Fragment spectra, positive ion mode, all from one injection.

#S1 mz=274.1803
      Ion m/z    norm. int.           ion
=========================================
      88.0758            72    C4H10NO+
      95.0856            67      C7H11+
     110.0603           111     C6H8NO+
     113.0956            50     C7H13O+
     119.0851            56      C9H11+
     121.0648           618      C8H9O+
     141.0909            61    C8H13O2+
     158.0728           111   C11H10O+•
     159.0804           115    C11H11O+
     160.0877            72   C11H12O+•
     166.1228           160   C10H16NO+
     173.0960           497    C12H13O+
     175.1117            86 C12H15O+ (C5H9NO lost)
     201.0911           127 C13H13O2+ (C4H11N lost)
     256.1393            73
     256.1751            71
     256.2632            60
     274.1799          1000   precursor
Result: Likely formula C17H23NO2 ([M+H]+, ion C17H24NO2+). Likely class: Phenol ethers. Confidence 0.92. It comes off at 9.6 min.
Ranked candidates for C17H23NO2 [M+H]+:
- 43% 6-(4-methoxyphenyl)-N-(2-methylpropyl)hexa-2,4-dienamide, COc1ccc(CC=CC=CC(=O)NCC(C)C)cc1
- 57% something else

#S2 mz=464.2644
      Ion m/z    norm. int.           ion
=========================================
      95.0855           375      C7H11+
     105.0697           313       C8H9+
     107.0854           350      C8H11+
     109.1010           297      C8H13+
     119.0854           266      C9H11+
     121.1011           412
     133.1010           301
     135.0804           270
     145.1012           351     C11H13+
     159.1169           308     C12H15+
     161.0959           269    C11H13O+
     187.1116           272    C13H15O+
     215.1277           614   C11H19O4+
     383.2230           422
     401.2365           338
     411.2122           448
     429.2273          1000 C25H33O6+ (H2O + NH3 lost)
     447.2448           566
Result: Likely formula C25H34O7 ([M+NH4]+, ion C25H38NO7+). Confidence 0.92. It comes off at 8.9 min.

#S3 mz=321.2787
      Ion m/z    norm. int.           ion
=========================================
      81.0701            33       C6H9+
      83.0854            57      C6H11+
      95.0855            49      C7H11+
      97.0646            27      C6H9O+
      97.1010            40      C7H13+
     109.1012            31      C8H13+
     137.1321            27     C10H17+
     183.1379           311   C11H19O2+
     193.1581            47    C13H21O+
     209.1533            47   C13H21O2+
     223.1694            42 C14H23O2+ (C7H14 lost)
     237.1849            29 C15H25O2+ (C6H12 lost)
     247.2047            29 C17H27O+ (C4H10O lost)
     249.2215           253 C17H29O+ (C4H8O lost)
     251.2005           118 C16H27O2+ (C5H10 lost)
     265.2166           171 C17H29O2+ (C4H8 lost)
     303.2673            37 C21H35O+ (H2O lost)
     321.2787          1000   precursor
Result: Likely formula C21H36O2 ([M+H]+, ion C21H37O2+). Confidence 0.80. It comes off at 11.8 min.

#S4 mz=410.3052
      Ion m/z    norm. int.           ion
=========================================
      81.0700            50       C6H9+
      93.0698            40       C7H9+
      95.0493            38      C6H7O+
      95.0855            54      C7H11+
      99.0440            36     C5H7O2+
     107.0856            51      C8H11+
     109.0647            40      C7H9O+
     109.1013            50      C8H13+
     119.0855            45      C9H11+
     121.1012            40
     133.1010            36
     145.1011            45     C11H13+
     155.0854           133     C12H11+
     167.0855            39     C13H11+
     249.1643           113     C19H21+
     375.2164            51
     392.2938            53 C27H38NO+ (H2O lost)
     410.3054          1000   precursor
Result: Composition C27H40NO2+; not identified further. Confidence 1.00. It comes off at 9.4 min.

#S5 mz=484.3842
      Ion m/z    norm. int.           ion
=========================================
      81.0699            61       C6H9+
      83.0855            54      C6H11+
      85.1013           240      C6H13+
      89.0597          1000     C4H9O2+
      93.0698            64       C7H9+
      95.0855            82      C7H11+
     107.0854            73      C8H11+
     109.1010            67      C8H13+
     119.0855            74      C9H11+
     121.1012            74
     133.0858           554
     145.1012            48     C11H13+
     159.1170            54     C12H15+
     177.1123           162    C8H17O4+
     229.2168            77   C14H29O2+
     312.2605            61
     327.2010            97   C14H31O8+
     467.3588           148 C24H51O8+ (NH3 lost)
Result: Likely formula C24H50O8 ([M+NH4]+, ion C24H54NO8+). Confidence 0.98. It comes off at 10.3 min.
Ranked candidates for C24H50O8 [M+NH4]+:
- 50% CCCCCCCCCCOCCOCCOCCOCCOCCOCCOCCO
- 50% something else

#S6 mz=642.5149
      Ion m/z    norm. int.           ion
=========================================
      83.0854            81      C6H11+
      85.1013           163      C6H13+
      89.0597          1000     C4H9O2+
      93.0700            76       C7H9+
      95.0854           137      C7H11+
      97.1011            67      C7H13+
     105.0697           100       C8H9+
     107.0855            92      C8H11+
     109.1009            91      C8H13+
     121.1003           118
     133.0857           477
     133.1007            98
     157.1005            96     C12H13+
     159.1164            81     C12H15+
     177.1116           179    C8H17O4+
     221.1391            61   C10H21O5+
     299.2946            59   C19H39O2+
     625.4874            81 C33H69O10+ (NH3 lost)
Result: Likely formula C33H68O10 ([M+NH4]+, ion C33H72NO10+). Likely class: Organooxygen compounds. Confidence 0.95. It comes off at 11.6 min.
Ranked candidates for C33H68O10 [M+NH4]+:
- 48% CCCCCCCCCCCCCCCOCCOCCOCCOCCOCCOCCOCCOCCOCCO
- 52% something else

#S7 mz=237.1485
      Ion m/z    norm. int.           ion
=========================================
      81.0700           120       C6H9+
      93.0699           124       C7H9+
      95.0855           155      C7H11+
     107.0854           169      C8H11+
     109.1011           137      C8H13+
     119.0854           132      C9H11+
     121.1011           167
     135.0803           114
     153.0909           376
     159.1167           112 C12H15+ (C2H6O3 lost)
     161.1324           174 C12H17+ (C2H4O3 lost)
     173.1323           132 C13H17+ (CH2O2 + H2O lost)
     175.1479           122 C13H19+ (CH2O3 lost)
     201.1634           130
     209.1535           165
     219.1381           281 C14H19O2+ (H2O lost)
     219.1733           115
     237.1483          1000   precursor
Result: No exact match. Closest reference: 6-Oxocativic acid, CC1=CC(=O)C2C(C)(C)CCCC2(C)C1CCC(C)CC(=O)O ([M+H]+ 321.2424), shifted by -84.0939 (-C6H12). 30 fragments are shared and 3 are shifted. Likely C14H20O3, observed as [M+H]+. The formula is firmer than the structure. It comes off at 10.0 min.

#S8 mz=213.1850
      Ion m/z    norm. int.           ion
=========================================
      79.0544           115       C6H7+
      81.0700           498       C6H9+
      83.0857           169      C6H11+
      93.0699           266       C7H9+
      95.0855           794      C7H11+
      97.1011           116      C7H13+
      99.0804            96     C6H11O+
     107.0855           289      C8H11+
     109.1012           209      C8H13+
     121.1012           404
     135.1167           281 C10H15+ (C3H10O2 lost)
     137.1326           117 C10H17+ (C3H8O2 lost)
     143.0703           302
     157.0854           335
     157.1006           139
     171.1169           100
     177.1637           394 C13H21+ (2 H2O lost)
     213.1841          1000   precursor
Result: Composition C13H25O2+; not identified further. Confidence 1.00. It comes off at 9.6 min.

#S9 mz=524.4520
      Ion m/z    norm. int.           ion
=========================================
      83.0856            75      C6H11+
      85.1014           177      C6H13+
      89.0597          1000
      95.0853            72      C7H11+
      97.1012            77      C7H13+
     105.0700            54       C8H9+
     109.1012            67      C8H13+
     111.1170            53      C8H15+
     123.1165            50      C9H15+
     133.0859           467
     133.1011            59
     159.1167            51     C12H15+
     159.1490            50
     177.1118           181
     283.1755           158   C12H27O7+
     313.3091            83
     504.5815            49
     507.4262           252 C28H59O7+ (NH3 lost)
Result: Likely formula C28H58O7 ([M+NH4]+, ion C28H62NO7+). Confidence 0.95. It comes off at 11.9 min.
Ranked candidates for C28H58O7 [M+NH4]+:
- 37% CCCCCCCCCCCCCCCCOCCOCCOCCOCCOCCOCCO
- 63% something else

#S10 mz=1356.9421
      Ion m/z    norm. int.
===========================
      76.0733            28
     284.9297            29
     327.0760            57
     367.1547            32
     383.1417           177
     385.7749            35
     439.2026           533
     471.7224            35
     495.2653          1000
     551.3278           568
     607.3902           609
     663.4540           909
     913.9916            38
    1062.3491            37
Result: No confident match or formula. It comes off at 11.2 min.

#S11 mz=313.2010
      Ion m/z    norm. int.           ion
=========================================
      81.0700           143       C6H9+
      95.0855           148      C7H11+
     107.0855           113      C8H11+
     109.1011           112      C8H13+
     111.0440           168     C6H7O2+
     119.0854            91      C9H11+
     121.1011           117
     135.1167            90     C10H15+
     137.0596          1000     C8H9O2+
     147.1168           107     C11H15+
     161.0959            93    C11H13O+
     203.1794           136     C15H23+
     222.1206           218
     231.1745           180 C16H23O+ (CH6O4 lost)
     249.1851           176 C16H25O2+ (CH2O2 + H2O lost)
     264.1310           382
     277.1800           806 C17H25O3+ (2 H2O lost)
     295.1941           311
Result: Likely formula C17H28O5 ([M+H]+, ion C17H29O5+). Confidence 0.92. It comes off at 8.9 min.
Ranked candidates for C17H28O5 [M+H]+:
- 46% 11-(2-hydroxy-3,4-dimethyl-5-oxofuran-2-yl)undecanoic acid, CC1=C(C)C(O)(CCCCCCCCCCC(=O)O)OC1=O
- 54% something else

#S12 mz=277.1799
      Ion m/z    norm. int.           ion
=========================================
      95.0855           159      C7H11+
     107.0855           168      C8H11+
     109.1011           132      C8H13+
     119.0855           202      C9H11+
     121.1010           185
     133.1011           218
     147.1167           141     C11H15+
     149.0233           196
     157.1012           129     C12H13+
     159.1168           166     C12H15+
     161.0960           175    C11H13O+
     175.1116           185    C12H15O+
     199.1479           144 C15H19+ (C2H6O3 lost)
     203.1062           156 C13H15O2+ (C4H10O lost)
     217.1585           148 C15H21O+ (C2H4O2 lost)
     221.1169           230 C13H17O3+ (C4H8 lost)
     259.1693           253 C17H23O2+ (H2O lost)
     277.1797          1000   precursor
Result: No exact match. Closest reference: Walleminone, C=C1CC(O)C(O)C(C)C(=O)CC2C1CC2(C)C ([M+H-H2O]+ 235.1693), shifted by +42.0106 (+C2H2O). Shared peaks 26, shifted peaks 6. That gives C17H25O3+. The formula is firmer than the structure. It comes off at 9.2 min.

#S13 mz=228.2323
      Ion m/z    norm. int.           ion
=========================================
      76.9554            18
      81.0703            24       C6H9+
      83.0855            40      C6H11+
      85.1015            23      C6H13+
      95.0854            80      C7H11+
      96.9528            23
     109.1009            33      C8H13+
     169.1341            20
     175.1475            34
     228.2321          1000   precursor
Result: Composition C14H30NO+; not identified further. Confidence 0.99. It comes off at 10.8 min.

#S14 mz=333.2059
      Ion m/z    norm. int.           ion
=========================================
      81.0700           337       C6H9+
      93.0698           353       C7H9+
      95.0855           373      C7H11+
     105.0698           326       C8H9+
     107.0855           359      C8H11+
     109.1011           444      C8H13+
     119.0854           407      C9H11+
     121.1010           313
     133.1011           336
     135.0803           278
     145.1011           282     C11H13+
     149.0596           374     C9H9O2+
     163.1115           364    C11H15O+
     191.1428           427    C13H19O+
     273.1845           269
     287.2000           438 C19H27O2+ (CH2O2 lost)
     315.1960           698 C20H27O3+ (H2O lost)
     333.2061          1000   precursor
Result: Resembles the [M+H-H2O]+ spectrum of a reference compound (C=C1CCC2C(C)(C(=O)O)CCCC2(C)C1CCC(=CCO)CO, m/z 319.2268); the precursor differs by +O -H2. 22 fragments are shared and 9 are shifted. Ion formula C20H29O4+. Treat the relationship as a lead only. It comes off at 9.9 min.

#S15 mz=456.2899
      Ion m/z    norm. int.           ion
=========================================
      81.0701            33
      93.0699            24
      95.0855            43      C7H11+
     107.0856            35
     109.0649            20
     109.1012            41      C8H13+
     115.0866            20
     119.0857            30
     121.1012            29
     123.1168            21
     133.1010            23
     135.1165            21
     147.0804           222    C10H11O+
     159.0765            58
     189.1274          1000    C13H17O+
     421.3056            25
     438.2791           150 C31H36NO+ (H2O lost)
     456.2907           472   precursor
Result: Composition C31H38NO2+; not identified further. Confidence 0.99. It comes off at 9.4 min.

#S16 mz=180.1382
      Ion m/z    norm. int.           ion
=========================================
      93.0699             9 C7H9+ (C4H9NO lost)
      97.9914            42
     110.0600            23 C6H8NO+ (C5H10 lost)
     111.0678             7
     116.0017            44
     121.0645            14 C8H9O+ (C3H9N lost)
     121.1012             8
     123.0913            13
     124.0757           173 C7H10NO+ (C4H8 lost)
     124.0950            27
     134.1044            14
     136.0759             8 C8H10NO+ (C3H8 lost)
     137.0834           114   C8H11NO+•
     138.0911            23 C8H12NO+ (C3H6 lost)
     138.1006             9
     138.1276            26 C9H16N+ (C2H2O lost)
     162.0549            16
     180.1382          1000   precursor
Result: Composition C11H18NO+; not identified further. Confidence 1.00. It comes off at 8.7 min.

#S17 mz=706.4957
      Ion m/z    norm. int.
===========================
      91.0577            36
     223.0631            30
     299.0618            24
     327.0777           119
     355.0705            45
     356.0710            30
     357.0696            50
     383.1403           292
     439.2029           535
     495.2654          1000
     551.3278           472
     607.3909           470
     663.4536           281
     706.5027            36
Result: Not annotated. It comes off at 11.3 min.

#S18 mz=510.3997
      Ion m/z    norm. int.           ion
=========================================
      81.0700           121       C6H9+
      85.1012           110      C6H13+
      89.0598           238     C4H9O2+
      93.0697           103       C7H9+
      95.0854           129      C7H11+
     105.0695            82       C8H9+
     107.0853           104      C8H11+
     109.0645            83      C7H9O+
     109.1012           125      C8H13+
     117.0545           360     C5H9O3+
     119.0854            99      C9H11+
     121.1010            87
     125.0958            75     C8H13O+
     133.0858           170
     133.1006            96
     145.1010           108     C11H13+
     159.1166            87     C12H15+
     255.2317          1000   C16H31O2+
Result: Likely formula C26H52O8 ([M+NH4]+, ion C26H56NO8+). Confidence 0.96. It comes off at 11.1 min.
Ranked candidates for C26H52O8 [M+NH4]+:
- 10% CCCCCCCCCCCCCC(=O)OCCOCCOCCOCCOCCOCCO
- 90% something else

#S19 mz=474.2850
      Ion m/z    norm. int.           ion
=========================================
      81.0700           311       C6H9+
      93.0699           271       C7H9+
      95.0855           398      C7H11+
      97.0648           533      C6H9O+
     105.0696           280       C8H9+
     107.0854           447      C8H11+
     109.1011           435      C8H13+
     115.0753          1000    C6H11O2+
     119.0856           374      C9H11+
     121.1011           463
     133.1011           380
     135.1168           260     C10H15+
     145.1010           278     C11H13+
     147.1167           309     C11H15+
     159.1167           299     C12H15+
     161.1324           231     C12H17+
     215.1795           281     C16H23+
     456.2710           296
Result: Composition C27H40NO6+; not identified further. Confidence 1.00. It comes off at 11.0 min.

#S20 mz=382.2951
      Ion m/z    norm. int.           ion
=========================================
      81.0700           299       C6H9+
      95.0855           750      C7H11+
     105.0699           297       C8H9+
     107.0855           358      C8H11+
     109.1011           321      C8H13+
     113.0960           333     C7H13O+
     121.1010           261
     149.1324           258     C11H17+
     155.1429           299    C10H19O+
     159.1166           281     C12H15+
     163.1480           342     C12H19+
     175.1481           322     C13H19+
     185.1535           468   C11H21O2+
     187.1479           371     C14H19+
     215.1796           375
     269.2261          1000     C20H29+
     287.2367           840 C20H31O+ (C2H9NO3 lost)
     340.2463           269
Result: Likely formula C22H36O4 ([M+NH4]+, ion C22H40NO4+). Confidence 0.97. It comes off at 10.6 min.

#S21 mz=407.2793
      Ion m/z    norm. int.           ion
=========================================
      81.0700           422       C6H9+
      83.0858           253      C6H11+
      93.0699           332       C7H9+
      95.0856           488      C7H11+
     105.0700           297       C8H9+
     107.0857           389      C8H11+
     109.1012           444      C8H13+
     119.0855           346      C9H11+
     121.1012           416
     123.1166           262      C9H15+
     133.1011           288
     145.1012           254     C11H13+
     147.1167           319     C11H15+
     149.0234          1000     C8H5O3+
     157.1010           257     C12H13+
     159.1161           265     C12H15+
     312.2617           392
     319.2048           694 C23H27O+ (CH12O4 lost)
Result: Likely formula C24H38O5 ([M+H]+, ion C24H39O5+). Confidence 0.93. It comes off at 11.0 min.

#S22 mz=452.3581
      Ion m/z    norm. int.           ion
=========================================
      81.0700            28
      85.1013            54      C6H13+
      87.0441            31
      89.0597           116     C4H9O2+
      95.0856            35
     103.0389           149     C4H7O3+
     103.0753            73    C5H11O2+
     107.0856            25
     109.1011            31
     121.0860            26
     131.0701            28
     133.0859           115
     133.1007            22
     207.1225            42    C9H19O5+
     227.2005          1000   C14H27O2+
     241.2161            53   C15H29O2+
     253.1280            49   C10H21O7+
     435.3331            24
Result: Likely formula C23H46O7 ([M+NH4]+, ion C23H50NO7+). Confidence 1.00. It comes off at 10.8 min.

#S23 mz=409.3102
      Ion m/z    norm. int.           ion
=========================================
      81.0700            50       C6H9+
      83.0853            45      C6H11+
      95.0852            81      C7H11+
      97.0648            36      C6H9O+
      97.1012            50      C7H13+
     109.1008            82      C8H13+
     111.0803            95     C7H11O+
     123.1167            44      C9H15+
     135.1168            44     C10H15+
     207.1163           143     C16H15+
     209.1323            61     C16H17+
     221.1324            50     C17H17+
     237.1274            55    C17H17O+
     239.1437            36    C17H19O+
     311.2364            51 C22H31O+ (C6H10O lost)
     377.2833           111 C27H37O+ (CH4O lost)
     381.2787            50 C26H37O2+ (C2H4 lost)
     409.3091          1000   precursor
Result: Composition C28H41O2+; not identified further. Confidence 0.94. It comes off at 12.1 min.

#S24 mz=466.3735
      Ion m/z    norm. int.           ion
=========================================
      81.0700            84       C6H9+
      83.0855            51      C6H11+
      85.0651            52      C5H9O+
      85.1012           219      C6H13+
      87.0441          1000     C4H7O2+
      89.0597           561
      95.0858            75      C7H11+
     103.0390           203     C4H7O3+
     103.0756           115    C5H11O2+
     117.0545           188     C5H9O3+
     125.0962           102     C8H13O+
     133.0857           334
     151.0968            52    C6H15O4+
     173.1335            54
     177.1125            53
     195.1228           112    C8H19O5+
     239.1479           285   C10H23O6+
     273.1855            70
Result: Likely formula C24H48O7 ([M+NH4]+, ion C24H52NO7+). Confidence 0.96. It comes off at 11.2 min.
Ranked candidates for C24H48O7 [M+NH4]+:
- 10% CCCCCCCCCCCCOCCOCCOCCOCCOCCC(=O)OC
- 5% CCCCCCCCCCCCOCCOCCOCCOCCOCCOC(C)=O
- 85% something else

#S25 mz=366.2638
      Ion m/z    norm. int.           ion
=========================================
      81.0700           880       C6H9+
      93.0699           671       C7H9+
      95.0855           952      C7H11+
     105.0698           732       C8H9+
     107.0855           905      C8H11+
     109.1011          1000      C8H13+
     119.0853           899      C9H11+
     131.0855           562     C10H11+
     133.1009           698
     135.0804           633
     145.1009           633     C11H13+
     147.1166           521     C11H15+
     157.1013           523     C12H13+
     267.1576           536
     299.2003           768 C20H27O2+ (CH9NO2 lost)
     317.2113           516 C20H29O3+ (CH7NO lost)
     331.1896           586
     331.2271           531 C21H31O3+ (H2O + NH3 lost)
Result: Likely formula C21H32O4 ([M+NH4]+, ion C21H36NO4+). Confidence 0.98. It comes off at 10.2 min.

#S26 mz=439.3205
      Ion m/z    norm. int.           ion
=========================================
      81.0699            63       C6H9+
      83.0853            54      C6H11+
      95.0855           111      C7H11+
     107.0854            83      C8H11+
     109.1012           208      C8H13+
     119.0852            60      C9H11+
     121.1005            60
     123.1165            56      C9H15+
     133.1013            80
     139.0754            54    C8H11O2+
     147.1169            59     C11H15+
     149.1321            57     C11H17+
     195.1378            73   C12H19O2+
     243.1383            68   C16H19O2+
     297.1853           196   C20H25O2+
     327.1945            70   C21H27O3+
     353.2473          1000 C24H33O2+ (C5H10O lost)
     439.3195           589   precursor
Result: Best ion formula, uncertain: C29H43O3+. Confidence 0.65. It comes off at 11.2 min.

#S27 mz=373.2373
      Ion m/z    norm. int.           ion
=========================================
      79.0544           161       C6H7+
      81.0700           484       C6H9+
      93.0698          1000       C7H9+
      95.0854           262      C7H11+
     105.0697           166       C8H9+
     107.0854           727      C8H11+
     109.1011           192      C8H13+
     119.0854           165      C9H11+
     121.1010           640
     133.1011           169
     145.1011           206     C11H13+
     149.1324           462     C11H17+
     159.1167           226     C12H15+
     165.0908           278   C10H13O2+
     197.1322           156     C15H17+
     253.1948           369     C19H25+
     281.1895           186 C20H25O+ (C3H8O3 lost)
     373.2351           393   precursor
Result: Composition C23H33O4+; not identified further. Confidence 1.00. It comes off at 10.6 min.

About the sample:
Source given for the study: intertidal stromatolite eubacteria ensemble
MS platform: Q Exactive
Study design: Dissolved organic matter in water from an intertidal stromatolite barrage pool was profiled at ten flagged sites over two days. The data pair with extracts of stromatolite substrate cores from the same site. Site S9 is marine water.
Run details: method: C18 reverse phase, positive ESI, Q Exactive; setting: stromatolite barrage pool; site: S5; extract: methanol (100%); material: pool water (dissolved organic matter)
Data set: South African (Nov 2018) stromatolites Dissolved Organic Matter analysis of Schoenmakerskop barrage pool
